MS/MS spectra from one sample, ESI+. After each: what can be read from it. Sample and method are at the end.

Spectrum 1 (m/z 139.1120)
53.040   9 C4H5+ (loss of C5H10O),
55.055   20 C4H7+ (loss of C5H8O),
67.055   16 C5H7+ (loss of C4H8O),
69.071   44 C5H9+ (loss of C4H6O),
81.034   55 C5H5O+ (loss of C4H10),
81.071   14 C6H9+ (loss of C3H6O),
83.050   34 C5H7O+ (loss of C4H8),
83.086   11 C6H11+ (loss of C3H4O),
91.055   29 C7H7+ (loss of C2H8O),
93.071   73 C7H9+ (loss of C2H6O),
95.050   100 C6H7O+ (loss of C3H8),
95.086   15 C7H11+ (loss of C2H4O),
97.029   10,
97.065   56 C6H9O+ (loss of C3H6),
98.985   14,
111.044   10,
111.081   16 C7H11O+ (loss of C2H4),
121.029   39,
121.040   16,
121.065   42,
121.102   46 C9H13+ (loss of H2O),
139.112   95 C9H15O+ (precursor)
-> Composition C9H15O+; not identified further. (p = 1.00). Retention time: 17.2 min.

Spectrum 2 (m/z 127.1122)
57.034   21 C3H5O+ (loss of C5H10),
57.071   22 C4H9+ (loss of C4H6O),
64.039   4,
65.997   3,
67.055   31 C5H7+ (loss of C3H8O),
67.936   19,
69.071   15 C5H9+ (loss of C3H6O),
71.050   16 C4H7O+ (loss of C4H8),
79.055   16 C6H7+ (loss of C2H8O),
81.034   8,
81.071   100 C6H9+ (loss of C2H6O),
83.086   5 C6H11+ (loss of C2H4O),
84.039   4,
85.029   9,
85.066   35 C5H9O+ (loss of C3H6),
85.946   6,
99.045   5,
99.081   8 C6H11O+ (loss of C2H4),
109.065   42,
109.102   44 C8H13+ (loss of H2O),
127.112   8 C8H15O+ (precursor)
-> C8H15O+; most likely C8H14O as [M+H]+. No structure assigned. (p = 0.94). Retention time: 17.2 min.

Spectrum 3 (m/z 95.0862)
53.040   4 C4H5+ (loss of C3H6),
55.055   20 C4H7+ (loss of C3H4),
67.055   88 C5H7+ (loss of C2H4),
77.006   6,
93.071   7,
95.086   100 C7H11+ (precursor)
-> Composition C7H11+; not identified further. (p = 1.00). Retention time: 17.2 min.

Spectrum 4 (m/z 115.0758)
55.055   19 C4H7+ (loss of C2H4O2),
57.034   6 C3H5O+ (loss of C3H6O),
59.050   7 C3H7O+ (loss of C3H4O),
69.071   100 C5H9+ (loss of CH2O2),
71.050   2,
73.066   19 C4H9O+ (loss of C2H2O),
75.027   8,
79.055   5 C6H7+ (loss of 2 H2O),
93.037   10,
97.065   44 C6H9O+ (loss of H2O),
115.076   16 C6H11O2+ (precursor)
-> C6H11O2+; most likely C6H10O2 as [M+H]+. No structure assigned. (p = 0.98). Retention time: 17.2 min.

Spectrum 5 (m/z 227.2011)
55.055   29 C4H7+,
57.071   51 C4H9+,
67.055   39 C5H7+,
69.071   100 C5H9+,
71.086   41 C5H11+,
81.071   66 C6H9+,
83.086   73 C6H11+,
85.102   30 C6H13+,
93.070   29 C7H9+,
95.086   97 C7H11+,
97.066   47 C6H9O+,
97.102   39 C7H13+,
107.086   54 C8H11+,
109.065   32 C7H9O+,
109.102   70 C8H13+,
121.102   80 C9H13+,
123.081   68,
123.117   28 C9H15+,
135.117   53,
149.133   30 C11H17+ (loss of C3H10O2),
169.087   36,
227.201   48 C14H27O2+ (precursor)
-> C14H27O2+; most likely C14H26O2 as [M+H]+. No structure assigned. (p = 0.95). Retention time: 17.2 min.

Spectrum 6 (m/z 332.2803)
57.071   41 C4H9+,
67.055   34 C5H7+,
69.071   27 C5H9+,
71.086   29 C5H11+,
81.034   36,
81.071   67 C6H9+,
83.050   45 C5H7O+,
83.086   36 C6H11+,
85.029   12,
85.102   23,
93.071   28 C7H9+,
95.050   90 C6H7O+,
95.086   100 C7H11+,
97.066   33 C6H9O+,
97.102   19 C7H13+,
99.045   21,
109.065   20 C7H9O+,
109.102   50 C8H13+,
121.102   22 C9H13+,
123.117   25 C9H15+,
139.076   23 C8H11O2+,
223.064   30
-> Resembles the [M+NH4]+ spectrum of Chaulmoogric Acid (O=C(O)CCCCCCCCCCCCC1C=CCC1, m/z 298.2741); the precursor differs by +H2O2. That gives C18H34O4 ([M+NH4]+). The formula is firmer than the structure. Retention time: 17.2 min.

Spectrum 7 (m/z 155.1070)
57.034   6 C3H5O+ (loss of C6H10O),
57.071   6 C4H9+ (loss of C5H6O2),
67.055   35 C5H7+ (loss of C4H8O2),
69.071   7 C5H9+ (loss of C4H6O2),
71.050   5 C4H7O+ (loss of C5H8O),
71.086   4,
81.071   45 C6H9+ (loss of C3H6O2),
85.029   4 C4H5O2+ (loss of C5H10),
85.066   4 C5H9O+ (loss of C4H6O),
93.070   24 C7H9+ (loss of C2H6O2),
95.050   22 C6H7O+ (loss of C3H8O),
95.086   82 C7H11+ (loss of C2H4O2),
97.065   47 C6H9O+ (loss of C3H6O),
99.045   6 C5H7O2+ (loss of C4H8),
109.065   24 C7H9O+ (loss of C2H6O),
109.102   100 C8H13+ (loss of CH2O2),
113.060   8 C6H9O2+ (loss of C3H6),
113.965   4,
127.077   4 C7H11O2+ (loss of C2H4),
137.096   32,
137.133   5,
155.107   15 C9H15O2+ (precursor)
-> C9H15O2+; most likely C9H14O2 as [M+H]+. No structure assigned. (p = 0.86). Retention time: 17.2 min.

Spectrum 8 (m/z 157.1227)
55.055   38 C4H7+,
57.071   7 C4H9+,
67.055   7 C5H7+ (loss of C4H10O2),
69.071   100 C5H9+ (loss of C4H8O2),
71.050   8 C4H7O+ (loss of C5H10O),
74.938   7,
79.055   8 C6H7+ (loss of C3H10O2),
81.070   23 C6H9+ (loss of C3H8O2),
83.050   10 C5H7O+ (loss of C4H10O),
83.086   32 C6H11+ (loss of C3H6O2),
93.070   43 C7H9+ (loss of C2H8O2),
95.086   24 C7H11+ (loss of C2H6O2),
97.065   70 C6H9O+ (loss of C3H8O),
97.102   39 C7H13+ (loss of C2H4O2),
99.045   28 C5H7O2+ (loss of C4H10),
111.081   30 C7H11O+ (loss of C2H6O),
111.117   27 C8H15+ (loss of CH2O2),
115.964   27,
121.102   30 C9H13+ (loss of 2 H2O),
139.075   27,
139.112   35 C9H15O+ (loss of H2O),
157.122   10 C9H17O2+ (precursor)
-> C9H17O2+; most likely C9H16O2 as [M+H]+. No structure assigned. Likely class: Lactones. (p = 0.95). Retention time: 17.2 min.
Ranked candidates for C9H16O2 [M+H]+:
  Hept-trans-2-en-1-yl acetate, CCCCC=CCOC(C)=O (3%)
  hex-2-en-1-yl propanoate, CCCC=CCOC(=O)CC (3%)
  Delta-nonalactone, CCCCC1CCCC(=O)O1 (3%)
  Allyl hexanoate, C=CCOC(=O)CCCCC (3%)
  something else (88%)

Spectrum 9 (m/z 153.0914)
69.071   9 C5H9+ (loss of C4H4O2),
79.055   14 C6H7+ (loss of C3H6O2),
81.071   15 C6H9+ (loss of C3H4O2),
83.050   9 C5H7O+ (loss of C4H6O),
83.086   9 C6H11+ (loss of C3H2O2),
93.035   9 C6H5O+ (loss of C3H8O),
93.071   100 C7H9+ (loss of C2H4O2),
95.050   66 C6H7O+ (loss of C3H6O),
95.086   12 C7H11+ (loss of C2H2O2),
97.029   13 C5H5O2+ (loss of C4H8),
97.066   10 C6H9O+ (loss of C3H4O),
107.050   8 C7H7O+ (loss of C2H6O),
107.086   55 C8H11+ (loss of CH2O2),
109.066   34 C7H9O+ (loss of C2H4O),
109.102   30 C8H13+ (loss of CO2),
111.045   44 C6H7O2+ (loss of C3H6),
111.081   92 C7H11O+ (loss of C2H2O),
125.060   37 C7H9O2+ (loss of C2H4),
135.045   8,
135.081   37 C9H11O+ (loss of H2O),
135.117   16,
153.091   80 C9H13O2+ (precursor)
-> Composition C9H13O2+; not identified further. (p = 1.00). Retention time: 17.2 min.

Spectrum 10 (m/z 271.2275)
57.071   28 C4H9+,
67.055   18 C5H7+,
69.071   48 C5H9+,
71.086   18 C5H11+,
81.071   70 C6H9+,
83.086   52 C6H11+,
85.102   9 C6H13+,
95.017   8,
95.086   100 C7H11+,
97.102   39 C7H13+,
107.086   19 C8H11+,
109.102   60 C8H13+,
111.117   25 C8H15+,
121.101   19 C9H13+,
123.081   8,
123.117   39 C9H15+,
135.117   27 C10H15+,
137.133   15 C10H17+,
151.149   8 C11H19+,
159.021   22,
207.211   14,
217.196   9
-> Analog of FA 16:1; mass difference +15.9949, +O. Formula C16H30O3, [M+H]+. Reads as an extra oxygen (hydroxylated or oxidized form). The scaffold is a hypothesis. Retention time: 17.2 min.

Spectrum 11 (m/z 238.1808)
57.071   100 C4H9+,
81.071   2,
83.086   3,
95.086   3,
137.096   2,
151.076   10 C9H11O2+ (loss of C5H13N),
165.092   64 C10H13O2+ (loss of C4H11N),
221.154   19 C14H21O2+ (loss of NH3)
-> Composition C14H24NO2+; not identified further. (p = 1.00). Retention time: 17.2 min.
Ranked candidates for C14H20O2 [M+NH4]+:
  2,6-Di-tert-butyl-1,4-benzoquinone, CC(C)(C)C1=CC(=O)C=C(C(C)(C)C)C1=O (46%)
  CC(C)(C)C1=CC(=O)C(C(C)(C)C)=CC1=O (12%)
  something else (42%)

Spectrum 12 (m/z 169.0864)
57.034   4 C3H5O+,
67.055   5 C5H7+,
69.071   5 C5H9+,
71.050   4 C4H7O+ (loss of C5H6O2),
81.071   41 C6H9+ (loss of C3H4O3),
93.071   20 C7H9+ (loss of C2H4O3),
95.086   28 C7H11+ (loss of C2H2O3),
105.070   4,
107.086   42 C8H11+ (loss of CH2O3),
109.065   100 C7H9O+ (loss of C2H4O2),
109.102   23,
111.045   25 C6H7O2+ (loss of C3H6O),
111.081   4 C7H11O+ (loss of C2H2O2),
123.081   41,
123.117   21,
127.040   10 C6H7O3+ (loss of C3H6),
127.076   16 C7H11O2+ (loss of C2H2O),
133.101   5,
141.092   4,
151.076   12 C9H11O2+ (loss of H2O),
151.112   15,
169.087   32 C9H13O3+ (precursor)
-> Composition C9H13O3+; not identified further. (p = 0.99). Retention time: 17.3 min.

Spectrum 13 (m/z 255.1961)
57.071   81 C4H9+,
67.055   48 C5H7+,
69.071   77 C5H9+,
71.087   61 C5H11+,
81.071   86 C6H9+,
83.086   76 C6H11+,
85.102   38 C6H13+,
93.071   34 C7H9+,
95.086   98 C7H11+,
97.066   45 C6H9O+,
97.102   55 C7H13+,
107.086   39 C8H11+,
109.102   73 C8H13+,
111.081   30 C7H11O+,
121.102   100 C9H13+,
123.117   44 C9H15+,
135.117   80 C10H15+,
149.133   41 C11H17+,
163.149   31 C12H19+ (loss of C3H8O3),
179.107   34,
197.154   51 C12H21O2+ (loss of C3H6O),
219.211   38
-> Composition C15H27O3+; not identified further. (p = 0.99). Retention time: 17.3 min.

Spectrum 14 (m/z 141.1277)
55.055   7 C4H7+ (loss of C5H10O),
57.071   42 C4H9+ (loss of C5H8O),
67.055   24 C5H7+ (loss of C4H10O),
67.936   37,
71.050   17 C4H7O+ (loss of C5H10),
71.086   23 C5H11+ (loss of C4H6O),
81.034   6,
81.071   52 C6H9+ (loss of C3H8O),
83.050   10 C5H7O+ (loss of C4H10),
85.029   10,
85.102   7 C6H13+ (loss of C3H4O),
85.946   8,
95.050   25,
95.086   100 C7H11+ (loss of C2H6O),
97.066   16 C6H9O+ (loss of C3H8),
99.045   6,
99.081   21 C6H11O+ (loss of C3H6),
123.044   5,
123.081   40,
123.117   21 C9H15+ (loss of H2O),
126.972   65,
141.128   7 C9H17O+ (precursor)
-> C9H17O+; most likely C9H16O as [M+H]+. No structure assigned. (p = 0.93). Retention time: 17.3 min.

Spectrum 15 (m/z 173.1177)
67.055   39 C5H7+,
69.071   11 C5H9+,
77.006   8,
81.070   16 C6H9+ (loss of C3H8O3),
85.066   18 C5H9O+ (loss of C4H8O2),
95.017   16,
95.086   52 C7H11+ (loss of C2H6O3),
97.065   29 C6H9O+ (loss of C3H8O2),
101.060   10 C5H9O2+ (loss of C4H8O),
109.065   14 C7H9O+ (loss of C2H8O2),
109.102   100 C8H13+ (loss of CH2O2 + H2O),
110.104   9,
111.044   18 C6H7O2+ (loss of C3H10O),
113.060   40 C6H9O2+ (loss of C3H8O),
113.096   10 C7H13O+ (loss of C2H4O2),
115.076   19 C6H11O2+ (loss of C3H6O),
127.076   44 C7H11O2+ (loss of C2H6O),
127.112   34 C8H15O+ (loss of CH2O2),
137.060   12,
137.097   12 C9H13O+ (loss of 2 H2O),
155.070   41,
155.107   15 C9H15O2+ (loss of H2O)
-> C9H17O3+; most likely C9H16O3 as [M+H]+. No structure assigned. (p = 0.93). Retention time: 17.3 min.

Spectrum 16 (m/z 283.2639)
55.055   20 C4H7+,
57.071   58 C4H9+,
67.055   37 C5H7+,
69.071   50 C5H9+,
71.050   22 C4H7O+,
71.086   42 C5H11+,
81.071   70 C6H9+,
83.086   55 C6H11+,
85.102   24 C6H13+,
93.071   23 C7H9+,
95.086   100 C7H11+,
97.066   24 C6H9O+,
97.102   35 C7H13+,
101.060   29 C5H9O2+,
109.102   53 C8H13+,
121.102   30 C9H13+,
123.117   24 C9H15+,
135.117   32 C10H15+,
149.133   22 C11H17+,
243.136   63,
265.254   19 C18H33O+ (loss of H2O),
283.264   46 C18H35O2+ (precursor)
-> Composition C18H35O2+; not identified further. (p = 0.99). Retention time: 17.3 min.
Ranked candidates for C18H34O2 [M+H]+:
  octadecane-2,5-dione, CCCCCCCCCCCCCC(=O)CCC(C)=O (6%)
  octadecane-2,3-dione, CCCCCCCCCCCCCCCC(=O)C(C)=O (3%)
  something else (91%)

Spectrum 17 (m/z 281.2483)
57.071   38 C4H9+,
67.055   23 C5H7+,
69.071   20 C5H9+,
71.087   48 C5H11+,
81.071   53 C6H9+,
83.086   32 C6H11+,
85.102   28 C6H13+,
93.071   16 C7H9+,
95.086   100 C7H11+,
97.102   19 C7H13+,
99.045   66 C5H7O2+,
109.102   45 C8H13+,
121.101   26 C9H13+,
123.117   22 C9H15+,
135.117   18 C10H15+,
169.159   18 C11H21O+,
183.175   18 C12H23O+ (loss of C6H10O),
205.195   18 C15H25+ (loss of C3H8O2),
223.206   19 C15H27O+ (loss of C3H6O),
239.237   54,
245.227   27 C18H29+ (loss of 2 H2O),
281.248   24 C18H33O2+ (precursor)
-> Composition C18H33O2+; not identified further. (p = 1.00). Retention time: 17.3 min.
Ranked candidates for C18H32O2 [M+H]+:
  octadec-9-ene-2,5-dione, CCCCCCCCC=CCCCC(=O)CCC(C)=O (6%)
  something else (94%)

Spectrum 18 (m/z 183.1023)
57.071   68 C4H9+,
69.071   9 C5H9+,
71.050   10 C4H7O+,
71.086   60 C5H11+,
81.071   36 C6H9+,
83.086   26 C6H11+,
85.102   47 C6H13+ (loss of C4H2O3),
93.071   11 C7H9+ (loss of C3H6O3),
95.086   88 C7H11+ (loss of C3H4O3),
97.102   9 C7H13+ (loss of C3H2O3),
98.985   9,
105.034   49 C7H5O+ (loss of C3H10O2),
109.065   21 C7H9O+ (loss of C3H6O2),
109.102   37 C8H13+ (loss of C2H2O3),
113.964   44,
119.086   10 C9H11+ (loss of CH2O2 + H2O),
123.081   100,
123.117   33,
137.096   23 C9H13O+ (loss of CH2O2),
141.960   9,
165.091   47 C10H13O2+ (loss of H2O),
183.102   40 C10H15O3+ (precursor)
-> C10H15O3+; most likely C10H14O3 as [M+H]+. No structure assigned. (p = 0.95). Retention time: 17.3 min.

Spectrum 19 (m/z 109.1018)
53.039   7 C4H5+ (loss of C4H8),
54.042   6,
55.055   8 C4H7+ (loss of C4H6),
67.055   100 C5H7+ (loss of C3H6),
74.998   10,
79.055   32 C6H7+ (loss of C2H6),
81.034   87,
81.071   48 C6H9+ (loss of C2H4),
87.005   10,
89.003   7,
109.102   77 C8H13+ (precursor)
-> Composition C8H13+; not identified further. (p = 1.00). Retention time: 17.3 min.

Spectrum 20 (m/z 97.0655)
55.019   3 C3H3O+ (loss of C3H6),
55.055   18 C4H7+ (loss of C2H2O),
66.093   3,
69.035   29 C4H5O+ (loss of C2H4),
69.071   3 C5H9+ (loss of CO),
79.055   18 C6H7+ (loss of H2O),
86.022   3,
97.065   100 C6H9O+ (precursor)
-> Composition C6H9O+; not identified further. (p = 1.00). Retention time: 17.3 min.

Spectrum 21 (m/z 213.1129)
55.055   39 C4H7+,
57.071   45 C4H9+,
69.071   97 C5H9+,
71.086   36 C5H11+,
81.071   54 C6H9+,
83.086   66 C6H11+,
93.070   19 C7H9+,
95.086   81 C7H11+,
97.065   49 C6H9O+,
97.102   66 C7H13+,
99.081   38 C6H11O+,
107.086   66 C8H11+,
109.066   39 C7H9O+,
109.102   51 C8H13+,
111.081   42 C7H11O+,
121.101   61 C9H13+ (loss of C2H4O4),
135.117   46 C10H15+ (loss of CH2O4),
153.091   36 C9H13O2+ (loss of C2H4O2),
177.091   38 C11H13O2+ (loss of 2 H2O),
177.164   46,
195.175   36,
213.111   100 C11H17O4+ (precursor)
-> Composition C11H17O4+; not identified further. (p = 0.99). Retention time: 17.4 min.

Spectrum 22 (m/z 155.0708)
55.055   5 C4H7+,
57.055   4,
57.071   14 C4H9+ (loss of C4H2O3),
67.055   46 C5H7+ (loss of C3H4O3),
71.050   6 C4H7O+ (loss of C4H4O2),
71.086   4 C5H11+ (loss of C3O3),
81.071   42 C6H9+ (loss of C2H2O3),
85.029   4 C4H5O2+ (loss of C4H6O),
85.066   4 C5H9O+ (loss of C3H2O2),
93.070   17 C7H9+ (loss of CH2O3),
95.050   22 C6H7O+ (loss of C2H4O2),
95.086   100,
96.090   3,
97.066   50 C6H9O+ (loss of C2H2O2),
109.065   29 C7H9O+ (loss of CH2O2),
109.102   87,
111.081   4 C7H11O+ (loss of CO2),
113.060   15 C6H9O2+ (loss of C2H2O),
137.059   4,
137.096   34,
137.133   6,
155.070   19 C8H11O3+ (precursor)
-> Composition C8H11O3+; not identified further. May be an in-source fragment. (p = 1.00). Retention time: 17.4 min.

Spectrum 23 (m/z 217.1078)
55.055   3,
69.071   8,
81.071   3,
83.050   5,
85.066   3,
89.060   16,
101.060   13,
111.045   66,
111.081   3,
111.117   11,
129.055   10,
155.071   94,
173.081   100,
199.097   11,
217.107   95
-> Not annotated. Retention time: 17.4 min.

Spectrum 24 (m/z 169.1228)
57.071   5 C4H9+,
67.055   8 C5H7+,
69.071   4,
71.050   4,
79.055   4,
81.071   47 C6H9+ (loss of C4H8O2),
93.071   13 C7H9+ (loss of C3H8O2),
95.086   27 C7H11+ (loss of C3H6O2),
99.081   4 C6H11O+ (loss of C4H6O),
107.086   37 C8H11+ (loss of C2H6O2),
109.065   100 C7H9O+ (loss of C3H8O),
109.102   22 C8H13+ (loss of C2H4O2),
111.044   23 C6H7O2+ (loss of C4H10),
113.060   5 C6H9O2+ (loss of C4H8),
123.081   45,
123.117   20 C9H15+ (loss of CH2O2),
127.076   17 C7H11O2+ (loss of C3H6),
127.973   4,
133.101   12 C10H13+ (loss of 2 H2O),
151.025   5,
151.076   10,
151.112   19 C10H15O+ (loss of H2O)
-> Composition C10H17O2+; not identified further. (p = 1.00). Retention time: 17.4 min.

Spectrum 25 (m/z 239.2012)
55.055   27 C4H7+,
57.071   33 C4H9+,
67.055   15 C5H7+,
69.071   33 C5H9+,
71.086   10 C5H11+,
73.066   65 C4H9O+,
81.071   58 C6H9+,
83.086   38 C6H11+,
95.086   100 C7H11+,
97.102   16 C7H13+,
109.102   68 C8H13+,
121.101   25 C9H13+,
123.081   37,
123.117   14 C9H15+,
133.101   10,
137.133   10 C10H17+,
139.076   8 C8H11O2+,
163.112   10,
175.110   15,
181.086   11,
221.085   17,
239.203   13 C15H27O2+ (precursor)
-> C15H27O2+; most likely C15H26O2 as [M+H]+. No structure assigned. (p = 0.75). Retention time: 17.4 min.

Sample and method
Source given for the study: C57BL/6
Instrument: Q-Exactive
Preparation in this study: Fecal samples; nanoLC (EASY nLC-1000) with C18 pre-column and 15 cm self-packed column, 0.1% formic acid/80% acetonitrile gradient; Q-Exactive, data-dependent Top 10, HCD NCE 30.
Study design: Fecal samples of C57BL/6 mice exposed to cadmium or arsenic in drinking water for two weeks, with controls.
Method: nanoLC Q-Exactive positive DDA
Data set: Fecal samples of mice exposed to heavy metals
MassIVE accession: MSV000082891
